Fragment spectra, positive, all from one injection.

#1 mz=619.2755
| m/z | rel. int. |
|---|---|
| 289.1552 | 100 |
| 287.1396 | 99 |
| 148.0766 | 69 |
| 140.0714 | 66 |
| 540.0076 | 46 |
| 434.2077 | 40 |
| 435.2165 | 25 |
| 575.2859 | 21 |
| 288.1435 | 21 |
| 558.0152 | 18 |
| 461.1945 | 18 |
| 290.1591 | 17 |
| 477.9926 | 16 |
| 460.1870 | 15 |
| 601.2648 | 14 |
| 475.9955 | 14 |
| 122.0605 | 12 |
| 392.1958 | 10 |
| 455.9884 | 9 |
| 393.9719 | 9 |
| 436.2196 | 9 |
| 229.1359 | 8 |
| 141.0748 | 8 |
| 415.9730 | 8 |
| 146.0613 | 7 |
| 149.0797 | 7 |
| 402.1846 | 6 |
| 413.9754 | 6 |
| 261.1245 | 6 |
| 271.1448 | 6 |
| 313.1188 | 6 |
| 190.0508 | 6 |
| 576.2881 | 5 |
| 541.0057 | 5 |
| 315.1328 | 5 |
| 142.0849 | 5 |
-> Ion C33H39N4O8+, likely [M+H]+ of C33H38N4O8; structure open. Class: Tetrapyrroles and derivatives. (p = 0.92). Retention time: 4.4 min.
Assigned peaks: 601.2648 C33H37N4O7+ loss of H2O; 575.2859 C32H39N4O6+ loss of CO2; 460.1870 C26H26N3O5+; 434.2077 C25H28N3O4+; 402.1846 C24H24N3O3+; 261.1245 C14H17N2O3+; 229.1359 C14H17N2O+; 190.0508 C10H8NO3+; 148.0766 C9H10NO+; 146.0613 C9H8NO+; 140.0714 C7H10NO2+; 122.0605 C7H8NO+
Chance of each structure for C33H38N4O8 [M+H]+: C=CC1=C(C)C(Cc2[nH]c(C3c4[nH]c(CC5NC(=O)C(C)=C5CCO)c(C)c4C(=O)C3C(=O)O)c(CCC(=O)O)c2C)NC1=O (in silico): 20%; not listed: 80%

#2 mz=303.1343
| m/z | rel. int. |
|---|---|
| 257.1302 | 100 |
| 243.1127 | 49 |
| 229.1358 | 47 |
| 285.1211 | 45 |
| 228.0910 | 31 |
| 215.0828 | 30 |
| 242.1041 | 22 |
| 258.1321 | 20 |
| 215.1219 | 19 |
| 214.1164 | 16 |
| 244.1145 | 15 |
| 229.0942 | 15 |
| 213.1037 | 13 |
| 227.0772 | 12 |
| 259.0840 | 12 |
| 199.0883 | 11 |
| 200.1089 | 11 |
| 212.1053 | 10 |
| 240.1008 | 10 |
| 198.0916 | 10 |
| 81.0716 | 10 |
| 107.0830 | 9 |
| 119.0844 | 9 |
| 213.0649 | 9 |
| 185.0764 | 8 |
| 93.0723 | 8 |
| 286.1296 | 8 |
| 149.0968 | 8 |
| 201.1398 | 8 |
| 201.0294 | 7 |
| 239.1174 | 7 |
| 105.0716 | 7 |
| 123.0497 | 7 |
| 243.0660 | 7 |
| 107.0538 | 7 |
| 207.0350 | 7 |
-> Ion C16H19N2O4+, likely [M+H]+ of C16H18N2O4; structure open. (p = 0.93). Retention time: 4.0 min.
Assigned peaks: 257.1302 C15H17N2O2+ loss of CH2O2; 243.1127 C14H15N2O2+ loss of C2H4O2; 243.0660 C14H11O4+ loss of C2H8N2; 240.1008 C15H14NO2+ loss of CH5NO2; 239.1174 C15H15N2O+ loss of CH2O2 + H2O; 229.1358 C14H17N2O+ loss of C2H2O3; 215.0828 C12H11N2O2+ loss of C4H8O2; 213.1037 C13H13N2O+ loss of C3H6O3; 213.0649 C12H9N2O2+ loss of C4H10O2; 201.1398 C13H17N2+; 200.1089 C13H14NO+; 199.0883 C12H11N2O+; 198.0916 C13H12NO+; 149.0968 C10H13O+; 119.0844 C9H11+; 107.0830 C3H11N2O2+; 105.0716 C8H9+; 93.0723 C7H9+; 81.0716 C6H9+
Chance of each structure for C16H18N2O4 [M+H]+: C=CC1=C(C)C(=O)NC1=CC1=C(C)C(CCC(=O)O)C(=O)N1: 14%; C=CC1=C(C)C(=CC2=C(C)C(CCC(=O)O)C(=O)N2)NC1=O: 13%; not listed: 73%

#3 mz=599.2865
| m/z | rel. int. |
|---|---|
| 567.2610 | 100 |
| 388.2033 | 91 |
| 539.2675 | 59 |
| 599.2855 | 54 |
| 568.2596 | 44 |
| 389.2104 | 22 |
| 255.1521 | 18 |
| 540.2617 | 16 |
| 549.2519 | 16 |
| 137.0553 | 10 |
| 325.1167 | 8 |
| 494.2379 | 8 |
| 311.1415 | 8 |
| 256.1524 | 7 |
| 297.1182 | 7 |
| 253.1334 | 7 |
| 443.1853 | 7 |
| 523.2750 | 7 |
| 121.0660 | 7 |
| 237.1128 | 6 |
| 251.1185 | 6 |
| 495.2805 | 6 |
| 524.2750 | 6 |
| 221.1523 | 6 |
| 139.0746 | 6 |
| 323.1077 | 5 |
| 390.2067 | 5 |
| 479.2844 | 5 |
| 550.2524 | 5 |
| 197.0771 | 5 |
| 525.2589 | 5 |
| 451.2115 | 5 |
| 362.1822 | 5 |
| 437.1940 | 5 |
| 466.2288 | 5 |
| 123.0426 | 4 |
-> Ion C34H39N4O6+, likely [M+H]+ of C34H38N4O6; structure open. (p = 0.92). Retention time: 6.9 min.
Assigned peaks: 599.2855 C34H39N4O6+ (precursor); 567.2610 C33H35N4O5+ loss of CH4O; 549.2519 C33H33N4O4+ loss of CH6O2; 539.2675 C32H35N4O4+ loss of C2H4O2; 525.2589 C31H33N4O4+ loss of C3H6O2; 523.2750 C32H35N4O3+ loss of C2H4O3; 494.2379 C32H32NO4+; 443.1853 C28H27O5+; 388.2033 C24H26N3O2+; 255.1521 C16H19N2O+; 251.1185 C16H15N2O+; 221.1523 C9H21N2O4+; 197.0771 C5H13N2O6+; 137.0553 C3H9N2O4+; 121.0660 C8H9O+
Chance of each structure for C34H38N4O6 [M+H]+: CCc1c2[nH]c(c1C)C=c1[nH]c(c(C)c1=CO)C=C1NC(C3=c4[nH]c(c(C)c4C(=O)C3C(=O)OC)=C2)C(CCC(=O)O)C1C: 11%; CCc1c2[nH]c(c1=CO)=Cc1[nH]c(c(C)c1C)C=C1NC(C3=c4[nH]c(c(C)c4C(=O)C3C(=O)OC)=C2)C(CCC(=O)O)C1C: 7%; not listed: 82%

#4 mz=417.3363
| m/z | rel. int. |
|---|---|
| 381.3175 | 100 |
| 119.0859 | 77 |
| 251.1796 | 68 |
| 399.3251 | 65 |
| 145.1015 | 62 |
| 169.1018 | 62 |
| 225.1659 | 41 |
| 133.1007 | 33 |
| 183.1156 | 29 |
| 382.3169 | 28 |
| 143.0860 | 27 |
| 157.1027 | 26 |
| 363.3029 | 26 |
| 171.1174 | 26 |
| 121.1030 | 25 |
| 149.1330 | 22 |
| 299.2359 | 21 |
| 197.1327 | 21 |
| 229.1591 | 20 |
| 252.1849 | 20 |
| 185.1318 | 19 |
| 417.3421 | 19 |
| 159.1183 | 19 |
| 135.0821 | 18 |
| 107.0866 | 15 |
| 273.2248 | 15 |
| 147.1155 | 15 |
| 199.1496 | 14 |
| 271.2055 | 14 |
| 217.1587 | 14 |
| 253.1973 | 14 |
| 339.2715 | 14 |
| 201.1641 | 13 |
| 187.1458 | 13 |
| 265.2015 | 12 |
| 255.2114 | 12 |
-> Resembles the [M+H-2H2O]+ spectrum of a known compound (CC(CCCC(C)C1CCC2C3C(O)CC4CC(O)C(O)CC4(C)C3CC(O)C12C)C(=O)O, m/z 431.3156); the precursor differs by +H2 -O. That gives C27H45O3+. The link is tentative. Retention time: 5.9 min.
Assigned peaks: 417.3421 C27H45O3+ (precursor); 399.3251 C27H43O2+ loss of H2O; 381.3175 C27H41O+ loss of 2 H2O; 363.3029 C27H39+ loss of 3 H2O; 273.2248 C19H29O+; 271.2055 C19H27O+; 255.2114 C19H27+; 229.1591 C16H21O+; 225.1659 C17H21+; 201.1641 C15H21+; 199.1496 C15H19+; 197.1327 C15H17+; 185.1318 C14H17+; 171.1174 C13H15+; 169.1018 C13H13+; 159.1183 C12H15+; 157.1027 C12H13+; 145.1015 C11H13+; 143.0860 C11H11+; 133.1007 C10H13+; 121.1030 C9H13+; 119.0859 C9H11+; 107.0866 C8H11+

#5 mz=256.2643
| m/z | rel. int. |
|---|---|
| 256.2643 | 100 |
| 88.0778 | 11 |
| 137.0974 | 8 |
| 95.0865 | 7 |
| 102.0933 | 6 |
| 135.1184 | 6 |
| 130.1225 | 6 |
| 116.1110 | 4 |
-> Ion C16H34NO+, likely [M+H]+ of C16H33NO; structure open. Class: Fatty Acyls. (p = 0.94). Retention time: 7.7 min.
Assigned peaks: 256.2643 C16H34NO+ (precursor); 135.1184 C10H15+; 130.1225 C7H16NO+; 102.0933 C5H12NO+; 95.0865 C7H11+; 88.0778 C4H10NO+
Chance of each structure for C16H33NO [M+H]+: Palmitamide, CCCCCCCCCCCCCCCC(N)=O: 35%; not listed: 65%

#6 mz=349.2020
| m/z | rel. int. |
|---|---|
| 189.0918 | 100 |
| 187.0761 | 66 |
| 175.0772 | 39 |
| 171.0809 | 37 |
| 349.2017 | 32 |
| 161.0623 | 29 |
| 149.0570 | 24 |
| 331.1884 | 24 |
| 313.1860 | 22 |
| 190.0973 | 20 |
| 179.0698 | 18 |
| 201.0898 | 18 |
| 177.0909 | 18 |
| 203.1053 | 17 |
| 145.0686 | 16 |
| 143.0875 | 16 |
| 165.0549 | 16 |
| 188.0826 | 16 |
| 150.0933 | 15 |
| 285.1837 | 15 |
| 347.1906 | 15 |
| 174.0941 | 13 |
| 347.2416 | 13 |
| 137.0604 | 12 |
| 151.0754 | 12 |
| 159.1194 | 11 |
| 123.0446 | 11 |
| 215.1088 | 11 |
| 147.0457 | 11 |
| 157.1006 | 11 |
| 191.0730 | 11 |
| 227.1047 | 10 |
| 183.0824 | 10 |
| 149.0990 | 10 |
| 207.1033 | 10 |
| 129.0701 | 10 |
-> The ion is C20H29O5+. (p = 0.95). Retention time: 4.3 min.
Assigned peaks: 349.2017 C20H29O5+ (precursor); 285.1837 C19H25O2+ loss of CH2O2 + H2O; 215.1088 C14H15O2+; 207.1033 C12H15O3+; 201.0898 C13H13O2+; 191.0730 C11H11O3+; 189.0918 C12H13O2+; 187.0761 C12H11O2+; 183.0824 C13H11O+; 179.0698 C10H11O3+; 177.0909 C11H13O2+; 175.0772 C11H11O2+; 171.0809 C12H11O+; 165.0549 C9H9O3+; 161.0623 C10H9O2+; 159.1194 C12H15+; 157.1006 C12H13+; 151.0754 C9H11O2+; 147.0457 C9H7O2+; 143.0875 C11H11+; 137.0604 C8H9O2+; 129.0701 C10H9+

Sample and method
Organism or sample type: Ceratotherium simum simum
Acquired on: maXis
Study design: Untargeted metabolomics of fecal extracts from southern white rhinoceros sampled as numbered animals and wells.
Run details: extract: methanol; method: C18 RP-UHPLC, positive mode, Bruker maXis Impact; material: feces
Study: SD Zoo - TheWilds - Maxis
Repository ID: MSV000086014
